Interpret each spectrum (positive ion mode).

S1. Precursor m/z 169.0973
109.0649 75 C7H9O+
111.0442 52 C6H7O2+
120.0810 139
121.0762 49 C7H9N2+
121.0842 67
122.0876 115
123.0806 42
124.0759 60 C7H10NO+
133.0763 388 C8H9N2+
139.0868 45 C7H11N2O+
151.0867 595 C8H11N2O+
152.0708 41 C8H10NO2+
152.0899 58
169.0973 999 precursor
ID: C8H13N2O2+; most likely C8H12N2O2 as [M+H]+. No structure assigned. Estimated probability 0.94. RT = 0.5 min.
Candidates for C8H12N2O2 [M+H]+, with the chance of each: 2-[5-(2-hydroxyethyl)pyrazin-2-yl]ethanol, OCCc1cnc(CCO)cn1: 0.30 | 2-[3-(2-hydroxyethyl)pyrazin-2-yl]ethanol, OCCc1nccnc1CCO: 0.11 | not listed: 0.59

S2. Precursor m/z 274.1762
70.0654 72 C4H8N+
72.0811 79 C4H10N+
84.0446 65 C4H6NO+
84.0809 157 C5H10N+
86.0965 999 C5H12N+
87.0998 75
116.0707 91 C5H10NO2+
129.1023 98 C6H13N2O+
130.0865 282 C6H12NO2+
138.0553 61 C7H8NO2+
157.1336 821 C8H17N2O+
158.1370 54
173.1286 80 C8H17N2O2+
185.1287 168 C9H17N2O2+
ID: C12H24N3O4+; most likely C12H23N3O4 as [M+H]+. No structure assigned. Estimated probability 0.98. RT = 0.6 min.
Candidates for C12H23N3O4 [M+H]+, with the chance of each: Ala-Leu-Ala, CC(C)CC(NC(=O)C(C)N)C(=O)NC(C)C(=O)O: 0.17 | Ala-Ile-Ala, CCC(C)C(NC(=O)C(C)N)C(=O)NC(C)C(=O)O: 0.10 | Ala-Ala-Ile, CCC(C)C(NC(=O)C(C)NC(=O)C(C)N)C(=O)O: 0.07 | Leu-Ala-Ala, CC(C)CC(N)C(=O)NC(C)C(=O)NC(C)C(=O)O: 0.04 | not listed: 0.62

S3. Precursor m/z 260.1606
83.0605 356 C4H7N2+
84.0445 318 C4H6NO+
86.0965 484 C5H12N+
101.0710 70 C4H9N2O+
129.0661 226 C5H9N2O2+
132.1022 240 C6H14NO2+
143.1181 99 C7H15N2O+
157.1336 50 C8H17N2O+
196.1449 214 C10H18N3O+
197.1289 680 C10H17N2O2+
198.1325 73
242.1499 999 C11H20N3O3+
243.1340 381 C11H19N2O4+
243.1534 111
ID: C11H22N3O4+; most likely C11H21N3O4 as [M+H]+. No structure assigned. Likely class: Carboxylic acids and derivatives. Estimated probability 1.00. RT = 0.5 min.
Candidates for C11H21N3O4 [M+H]+, with the chance of each: Gln-Ile, CCC(C)C(NC(=O)C(N)CCC(N)=O)C(=O)O: 0.10 | Gln-Leu, CC(C)CC(NC(=O)C(N)CCC(N)=O)C(=O)O: 0.06 | not listed: 0.84

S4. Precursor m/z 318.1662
72.0811 336 C4H10N+
84.0809 112 C5H10N+
86.0965 999 C5H12N+
102.0550 135 C4H8NO2+
109.0286 185 C6H5O2+
118.0864 120 C5H12NO2+
141.0549 416 C7H9O3+
143.1181 357 C7H15N2O+
148.0607 157 C5H10NO4+
157.1336 427 C8H17N2O+
173.0924 196 C7H13N2O3+
173.1288 219 C8H17N2O2+
185.1652 211 C10H21N2O+
201.0874 132 C8H13N2O4+
ID: C13H24N3O6+; most likely C13H23N3O6 as [M+H]+. No structure assigned. Likely class: Polypeptides. Estimated probability 0.97. RT = 0.5 min

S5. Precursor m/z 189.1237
60.0448 135 C2H6NO+
72.0811 404 C4H10N+
84.0809 262 C5H10N+
85.0649 338 C5H9O+
86.0965 999 C5H12N+
95.0492 354 C6H7O+
102.0914 290 C5H12NO+
109.0649 160 C7H9O+
130.0502 370 C5H8NO3+
142.1229 430
144.1022 677 C7H14NO2+
144.1385 529
148.0970 141 C6H14NO3+
153.0911 182
ID: C8H17N2O3+; most likely C8H16N2O3 as [M+H]+. No structure assigned. Estimated probability 0.90. RT = 0.5 min

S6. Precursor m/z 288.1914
70.0654 188 C4H8N+
72.0810 999 C4H10N+
84.0809 192 C5H10N+
86.0965 828 C5H12N+
100.0757 130 C5H10NO+
120.0659 137 C4H10NO3+
127.0392 417 C6H7O3+
129.1024 154 C6H13N2O+
143.1182 652 C7H15N2O+
159.0764 152 C6H11N2O3+
171.1493 833 C9H19N2O+
173.1287 148 C8H17N2O2+
185.1651 164 C10H21N2O+
199.1445 300 C10H19N2O2+
ID: C13H26N3O4+; most likely C13H25N3O4 as [M+H]+. No structure assigned. Estimated probability 0.98. RT = 0.5 min

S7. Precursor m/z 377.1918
70.0654 149 C4H8N+
72.0810 239 C4H10N+
84.0810 131 C5H10N+
86.0965 192 C5H12N+
116.0707 439 C5H10NO2+
137.0600 193 C8H9O2+
150.0915 265 C9H12NO+
215.1392 176 C10H19N2O3+
216.1231 746 C10H18NO4+
293.1495 999 C15H21N2O4+
294.1528 149
341.1708 925 C16H25N2O6+
342.1740 171
359.1811 223 C16H27N2O7+
ID: C16H29N2O8+; most likely C16H28N2O8 as [M+H]+. No structure assigned. Likely class: Carboxylic acids and derivatives. Estimated probability 0.87. RT = 0.7 min.
Candidates for C16H28N2O8 [M+H]+, with the chance of each: CC(C)C(NCC(=O)C(O)C(O)C(O)CO)C(=O)N1CCCC1C(=O)O (in silico): 0.09 | CC(C)C(NCC1(O)OC(CO)C(O)C1O)C(=O)N1CCCC1C(=O)O (in silico): 0.05 | not listed: 0.86

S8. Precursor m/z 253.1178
60.0812 229 C3H10N+
84.0809 372 C5H10N+
86.0965 234 C5H12N+
120.0810 999 C8H10N+
136.0760 480 C8H10NO+
137.0462 247
148.0760 407 C9H10NO+
149.0600 251 C9H9O2+
153.0547 242 C8H9O3+
165.0547 348 C9H9O3+
182.0816 647 C9H12NO3+
195.0659 270 C10H11O4+
236.0667 236
253.1173 420 precursor
ID: Best ion formula, uncertain: C12H17N2O4+. Estimated probability 0.80. RT = 0.5 min

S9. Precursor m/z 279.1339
70.0655 135 C4H8N+ pyrrolinium (proline/pyrrolidine immonium)
72.0811 71 C4H10N+
81.0337 59
116.0708 738 C5H10NO2+ (*N1CCCC1C(=O)O)
117.0740 41
119.0494 40 C8H7O+
120.0810 53 C8H10N+ phenylalanine immonium
136.0761 999 C8H10NO+ tyrosine immonium
137.0793 79
176.0707 41 C10H10NO2+
234.1126 76 C13H16NO3+
262.1077 93 C14H16NO4+
279.1335 182 precursor
ID: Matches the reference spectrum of tyrosyl-proline. Formula C14H18N2O4, ion [M+H]+, structure NC(Cc1ccc(O)cc1)C(=O)N1CCCC1C(=O)O. (Carboxylic acids and derivatives). RT = 0.7 min

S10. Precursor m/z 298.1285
91.0542 119 C7H7+
120.0810 420 C8H10N+
131.0579 214
132.0810 207 C9H10N+
166.0864 118 C9H12NO2+
198.0917 122 C13H12NO+
216.1020 134 C13H14NO2+
234.1124 863 C13H16NO3+
235.1160 141
252.1230 117 C13H18NO4+
262.1074 577 C14H16NO4+
263.1108 114
280.1179 999 C14H18NO5+
281.1215 165
ID: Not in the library, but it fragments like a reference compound (O=CC(NC(Cc1ccccc1)C(=O)O)C(O)C(O)C(O)CO) offset by -30.0106 = -CH2O. Formula C14H19NO6, [M+H]+. The scaffold is a hypothesis. RT = 0.6 min

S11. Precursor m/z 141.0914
55.0183 74 C3H3O+
56.9427 56
72.9374 127
90.9477 70
97.0649 999 C6H9O+
98.0682 66
113.9639 405
131.9745 77
141.0914 45 precursor
ID: The ion is C8H13O2+. Estimated probability 1.00. RT = 0.7 min.
Candidates for C8H12O2 [M+H]+, with the chance of each: ethenyl hex-2-enoate, C=COC(=O)C=CCCC: 0.23 | 6-ethenoxyhex-1-en-3-one, C=COCCCC(=O)C=C: 0.07 | CCCC=CC(=O)CC=O (in silico): 0.05 | 5-oxooct-6-enal, CC=CC(=O)CCCC=O: 0.04 | ethenyl 4-methylpent-2-enoate, C=COC(=O)C=CC(C)C: 0.04 | not listed: 0.57

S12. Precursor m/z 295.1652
70.0654 31 C4H8N+
81.0336 22 C5H5O+
84.0809 270 C5H10N+
85.0648 24 C5H9O+
86.0966 60 C5H12N+
96.0445 101 C5H6NO+
120.0809 34 C8H10N+
123.0442 21 C7H7O2+
130.0866 268 C6H12NO2+
154.1227 19 C9H16NO+
200.1286 55 C10H18NO3+
251.1027 21 C12H15N2O4+
251.1140 39
295.1651 999 precursor
ID: The ion is C15H23N2O4+. Likely class: Carboxylic acids and derivatives. Estimated probability 0.96. RT = 0.7 min.
Candidates for C15H23N2O4 [M]+, with the chance of each: CC(C)C(NC(=O)CCCC[n+]1cccc(O)c1)C(=O)O (in silico): 0.13 | not listed: 0.87

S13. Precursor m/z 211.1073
87.0441 250 C4H7O2+
89.0597 999 C4H9O2+
105.0336 193 C7H5O+
126.0552 315 C6H8NO2+
133.0862 508 C6H13O3+
147.0918 407 C9H11N2+
149.0599 411 C9H9O2+
163.0867 219 C9H11N2O+
165.1023 260 C9H13N2O+
175.0868 371 C10H11N2O+
193.0977 642 C10H13N2O2+
195.1134 263
195.1232 630
211.1078 859 precursor
ID: The ion is C10H15N2O3+. Estimated probability 0.99. RT = 0.6 min

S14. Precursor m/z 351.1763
70.0654 115 C4H8N+
72.0811 175 C4H10N+
84.0809 264 C5H10N+
86.0965 566 C5H12N+
129.1024 181 C6H13N2O+
154.0501 203 C7H8NO3+
164.1072 299 C10H14NO+
189.1236 148 C8H17N2O3+
190.0503 179 C10H8NO3+
230.1392 131 C11H20NO4+
267.1340 999 C13H19N2O4+
268.1379 167
297.1445 355 C14H21N2O5+
315.1552 369 C14H23N2O6+
ID: C14H27N2O8+; most likely C14H26N2O8 as [M+H]+. No structure assigned. Likely class: Carboxylic acids and derivatives. Estimated probability 0.95. RT = 0.4 min.
Candidates for C14H26N2O8 [M+H]+, with the chance of each: CC(C)CC(NCC(=O)C(O)C(O)C(O)CO)C(=O)NCC(=O)O (in silico): 0.10 | CC(C)CC(NC(C=O)C(O)C(O)C(O)CO)C(=O)NCC(=O)O (in silico): 0.03 | not listed: 0.87

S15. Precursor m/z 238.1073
72.0811 63 C4H10N+
73.0287 46 C3H5O2+
84.0808 86 C5H10N+
86.0966 48 C5H12N+
89.0598 126 C4H9O2+
105.0337 63 C7H5O+
120.0809 204 C8H10N+
150.0551 53 C8H8NO2+
163.0756 60 C10H11O2+
192.1023 999 C11H14NO2+
193.1058 152
193.9306 52
220.0970 280 C12H14NO3+
238.1072 476 precursor
ID: C12H16NO4+; most likely C12H15NO4 as [M+H]+. No structure assigned. Likely class: Carboxylic acids and derivatives. Estimated probability 0.93. RT = 0.7 min

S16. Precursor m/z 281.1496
72.0810 256 C4H10N+
119.0494 54 C8H7O+
136.0760 999 C8H10NO+
137.0793 118
234.1126 43 C13H16NO3+
281.1493 65 precursor
ID: The ion is C14H21N2O4+. Likely class: Carboxylic acids and derivatives. Estimated probability 1.00. RT = 0.6 min

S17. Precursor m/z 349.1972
72.0810 357 C4H10N+
86.0601 136 C4H8NO+
86.0965 195 C5H12N+
120.0809 138 C8H10N+
150.0915 650 C9H12NO+
152.1071 184 C9H14NO+
168.1020 171 C9H14NO2+
173.1288 142 C8H17N2O2+
186.1128 484 C9H16NO3+
249.1600 123 C14H21N2O2+
267.1339 261 C13H19N2O4+
295.1653 999 C15H23N2O4+
296.1688 210
331.1868 120 C15H27N2O6+
ID: C15H29N2O7+; most likely C15H28N2O7 as [M+H]+. No structure assigned. Likely class: Carboxylic acids and derivatives. Estimated probability 0.91. RT = 0.5 min

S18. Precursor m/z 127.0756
57.0340 140 C3H5O+
71.0495 134 C4H7O+
79.0544 170 C6H7+
81.0337 214 C5H5O+
81.0701 659 C6H9+
82.0653 234
84.9598 148
85.0285 999 C4H5O2+
85.0649 121 C5H9O+
100.0244 172
105.0034 109
109.0286 163
109.0650 136 C7H9O+
127.0756 367 precursor
ID: The ion is C7H11O2+. Estimated probability 1.00. RT = 0.6 min

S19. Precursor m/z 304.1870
70.0654 87 C4H8N+
72.0810 72 C4H10N+
84.0809 120 C5H10N+
86.0965 999 C5H12N+
120.0657 73 C4H10NO3+
143.1181 337 C7H15N2O+
157.1336 849 C8H17N2O+
158.1369 67
171.1128 59 C8H15N2O2+
185.1288 210 C9H17N2O2+
187.1445 176 C9H19N2O2+
200.1399 59 C9H18N3O2+
201.1237 99 C9H17N2O3+
209.1289 61 C11H17N2O2+
ID: C13H26N3O5+; most likely C13H25N3O5 as [M+H]+. No structure assigned. Likely class: Polypeptides. Estimated probability 0.98. RT = 0.5 min.
Candidates for C13H25N3O5 [M+H]+, with the chance of each: Ile-Ala-Thr, CCC(C)C(N)C(=O)NC(C)C(=O)NC(C(=O)O)C(C)O: 0.24 | Leu-Ala-Thr, CC(C)CC(N)C(=O)NC(C)C(=O)NC(C(=O)O)C(C)O: 0.06 | not listed: 0.70

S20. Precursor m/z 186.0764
70.0654 59 C4H8N+
84.0445 68 C4H6NO+
84.0809 72 C5H10N+
86.0965 195 C5H12N+
112.0758 241 C6H10NO+
129.1025 48
130.0866 48 C6H12NO2+
140.0710 999 C7H10NO2+
141.0742 77
142.1230 61
147.1131 46
170.0813 69
186.0764 129 precursor
ID: The ion is C8H12NO4+. Estimated probability 1.00. RT = 0.4 min.
Candidates for C8H11NO4 [M+H]+, with the chance of each: 1-(2-oxopropanoyl)pyrrolidine-2-carboxylic acid, CC(=O)C(=O)N1CCCC1C(=O)O: 0.23 | not listed: 0.77

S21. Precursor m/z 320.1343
70.0654 142
72.0811 107
84.0809 137
85.0285 310 C4H5O2+
86.0965 458
97.0285 91 C5H5O2+
109.0286 614 C6H5O2+
125.0235 101 C6H5O3+
127.0393 85 C6H7O3+
130.0865 91
141.0550 999 C7H9O3+
173.1287 522
201.1239 84
267.1339 225
ID: The ion is C13H22NO8+. Likely class: Organooxygen compounds. Estimated probability 1.00. RT = 0.5 min

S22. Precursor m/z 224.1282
60.0812 521 C3H10N+
70.0654 186 C4H8N+
84.0809 138 C5H10N+
119.0494 91 C8H7O+
123.0442 287 C7H7O2+
147.0443 156 C9H7O2+
165.0548 426 C9H9O3+
178.0865 999 C10H12NO2+
179.0896 123
181.0974 116
206.0815 343
208.0969 84 C11H14NO3+
209.0923 187
224.1282 876 precursor
ID: Best ion formula, uncertain: C12H18NO3+. Estimated probability 0.81. RT = 0.4 min

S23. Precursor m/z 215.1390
70.0655 128 C4H8N+ pyrrolinium (proline/pyrrolidine immonium)
72.0811 639 C4H10N+ valine immonium
86.0965 100 C5H12N+
116.0708 999 C5H10NO2+ (*N1CCCC1C(=O)O)
117.0740 50
130.0502 41
215.1390 107 precursor
ID: Neutral formula C10H18N2O3 ([M+H]+); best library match Valylproline, SMILES CC(C)C(N)C(=O)N1CCCC1C(=O)O. RT = 0.5 min

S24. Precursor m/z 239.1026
70.0654 110 C4H8N+
84.0809 225 C5H10N+
85.0286 81
89.0598 119
110.0601 92
136.0760 999 C8H10NO+
140.0344 131 C6H6NO3+
147.0443 90 C9H7O2+
165.0547 493 C9H9O3+
181.0495 100
182.0816 546 C9H12NO3+
193.0976 409 C10H13N2O2+
222.0765 109 C11H12NO4+
239.1022 139 precursor
ID: Level 3: C11H14N2O4 | [M+H]+ | Gly-Tyr or isomer | NCC(=O)NC(Cc1ccc(O)cc1)C(=O)O. RT = 0.5 min

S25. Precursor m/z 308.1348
70.0654 489 C4H8N+
81.0337 505 C5H5O+
84.0445 400 C4H6NO+
84.0809 999 C5H10N+
86.0965 946 C5H12N+
97.0285 391 C5H5O2+
111.0442 429 C6H7O2+
130.0865 352 C6H12NO2+
131.0817 348
136.0760 429 C8H10NO+
244.1180 955 C11H18NO5+
262.1289 424 C11H20NO6+
272.1128 999 C12H18NO6+
290.1238 644 C12H20NO7+
ID: C12H22NO8+; most likely C12H21NO8 as [M+H]+. No structure assigned. Likely class: Carboxylic acids and derivatives. Estimated probability 0.96. RT = 0.4 min

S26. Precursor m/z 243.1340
72.0811 120 C4H10N+
84.0445 650 C4H6NO+
84.0809 113 C5H10N+
86.0965 999 C5H12N+
87.0441 156 C4H7O2+
98.0965 262 C6H12N+
108.0444 292 C6H6NO+
122.0602 232 C7H8NO+
123.0442 389 C7H7O2+
126.0553 130 C6H8NO2+
129.1025 108 C6H13N2O+
132.1022 689 C6H14NO2+
175.0966 118 C8H15O4+
197.1290 513 C10H17N2O2+
ID: The ion is C11H19N2O4+. Likely class: Carboxylic acids and derivatives. Estimated probability 1.00. RT = 0.7 min

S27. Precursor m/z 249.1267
56.0500 377 C3H6N+
61.0111 68 C2H5S+
70.0654 60 C4H8N+
72.0810 71 C4H10N+ valine immonium
74.0603 59 C3H8NO+
86.0965 45 C5H12N+
104.0529 999 C4H10NS+ (*C(N)CCSC)
105.0564 46
107.0857 43
125.0962 91
134.0815 79
201.1239 111 C9H17N2O3+
230.1383 46
249.1251 114 precursor
ID: [M+H]+ of met-val (C10H20N2O3S); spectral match. CSCCC(N)C(=O)NC(C(=O)O)C(C)C. (Organic acids and derivatives > Carboxylic acids and derivatives). RT = 0.6 min

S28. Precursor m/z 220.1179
60.0448 155
72.0447 84 C3H6NO+
85.0649 78 C5H9O+
86.0965 104 C5H12N+
90.0549 999 C3H8NO2+
98.0237 65 C4H4NO2+
103.0754 65 C5H11O2+ (*C(O)C(C)(C)CO)
116.0343 155 C4H6NO3+ (*C(=O)NCCC(=O)O)
124.0759 110 C7H10NO+
132.1021 118
173.1287 73
184.0971 216 C9H14NO3+
202.1078 320 C9H16NO4+
220.1179 320 precursor
ID: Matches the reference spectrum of pantothenic acid. Formula C9H17NO5, ion [M+H]+, structure CC(C)(CO)C(O)C(=O)NCCC(=O)O. Compound class: Organic oxygen compounds > Organooxygen compounds. RT = 0.6 min

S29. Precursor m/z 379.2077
72.0810 534 C4H10N+
84.0809 148 C5H10N+
150.0915 504 C9H12NO+
180.1020 100 C10H14NO2+
182.1180 171 C10H16NO2+
196.0973 195 C10H14NO3+
198.1129 142 C10H16NO3+
216.1232 264 C10H18NO4+
217.1548 158 C10H21N2O3+
249.1597 94 C14H21N2O2+
295.1653 999 C15H23N2O4+
296.1688 179
325.1758 170 C16H25N2O5+
343.1866 315 C16H27N2O6+
ID: C16H31N2O8+; most likely C16H30N2O8 as [M+H]+. No structure assigned. Estimated probability 0.99. RT = 0.5 min.
Candidates for C16H30N2O8 [M+H]+, with the chance of each: CC(C)C(NC(=O)C(NCC(=O)C(O)C(O)C(O)CO)C(C)C)C(=O)O (in silico): 0.12 | CC(C)C(NC(=O)C(NCC1(O)OC(CO)C(O)C1O)C(C)C)C(=O)O (in silico): 0.04 | not listed: 0.84

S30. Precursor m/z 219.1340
60.0448 980 C2H6NO+
72.0810 45 C4H10N+
86.0965 914 C5H12N+
87.0553 96 C3H7N2O+
87.0998 45
128.1072 74 C7H14NO+
132.1022 999 C6H14NO2+
133.1054 75
173.1287 996 C8H17N2O2+
174.1321 78
201.1238 112 C9H17N2O3+
219.1339 251 precursor
ID: [M+H]+ of Serylleucine (C9H18N2O4); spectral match. NC(CO)C(=O)NC(CC(C)C)C(=O)O Ambiguous: Ser-Ile (CCC(C)C(NC(=O)C(N)CO)C(=O)O) fits too. Class: Organic acids and derivatives / Carboxylic acids and derivatives. RT = 0.5 min

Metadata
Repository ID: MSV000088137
